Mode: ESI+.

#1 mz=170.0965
* 170.096 → 100 C12H12N+ precursor
* 93.058 → 22 C6H7N+•
* 92.050 → 18 C6H6N+
* 65.039 → 2 C5H5+
Identity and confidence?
Ion formula C12H12N+; adduct and structure open. Confidence 1.00. It comes off at 8.7 min.

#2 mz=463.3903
* 418.369 → 100 C27H48NO2+
* 372.326 → 44 C25H42NO+
* 81.070 → 28 C6H9+
* 95.086 → 26 C7H11+
* 446.361 → 22
* 69.071 → 21 C5H9+
* 57.071 → 20 C4H9+
* 55.055 → 19 C4H7+
* 344.331 → 17 C24H42N+
* 400.319 → 16
* 79.055 → 14 C6H7+
* 109.101 → 14 C8H13+
* 107.086 → 14 C8H11+
* 67.055 → 14 C5H7+
* 119.086 → 14 C9H11+
* 93.070 → 9 C7H9+
* 71.086 → 8 C5H11+
* 105.070 → 8 C8H9+
* 91.055 → 8 C7H7+
* 97.102 → 8 C7H13+
* 131.086 → 7 C10H11+
* 463.388 → 7 C28H51N2O3+ precursor
* 362.303 → 7
* 382.309 → 7
* 83.086 → 7 C6H11+
* 120.081 → 6 C8H10N+
* 260.202 → 6 C17H26NO+
* 94.066 → 6 C6H8N+
Identity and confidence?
Ion formula C28H51N2O3+; adduct and structure open. Confidence 0.99. It comes off at 8.7 min.

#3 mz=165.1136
* 148.087 → 100 C8H10N3+
* 165.114 → 96 C8H13N4+ precursor
* 83.061 → 86 C4H7N2+
* 107.061 → 81 C6H7N2+
* 124.087 → 42 C6H10N3+
* 66.035 → 17 C4H4N+
* 59.061 → 14 C2H7N2+
Annotation?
Ion formula C8H13N4+; adduct and structure open. Confidence 1.00. It comes off at 8.7 min.

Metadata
MS platform: Q Exactive Plus
Preparation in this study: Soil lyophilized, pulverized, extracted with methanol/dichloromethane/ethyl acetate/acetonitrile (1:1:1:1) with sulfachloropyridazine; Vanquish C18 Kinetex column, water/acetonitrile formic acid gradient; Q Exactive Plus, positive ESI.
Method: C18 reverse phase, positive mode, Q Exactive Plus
State: MO
Setting: city: Blue Springs
Extract: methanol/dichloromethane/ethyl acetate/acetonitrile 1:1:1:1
Material: backyard soil
Dataset: Universtiy of Oklahoma USA soils 2019
Accession: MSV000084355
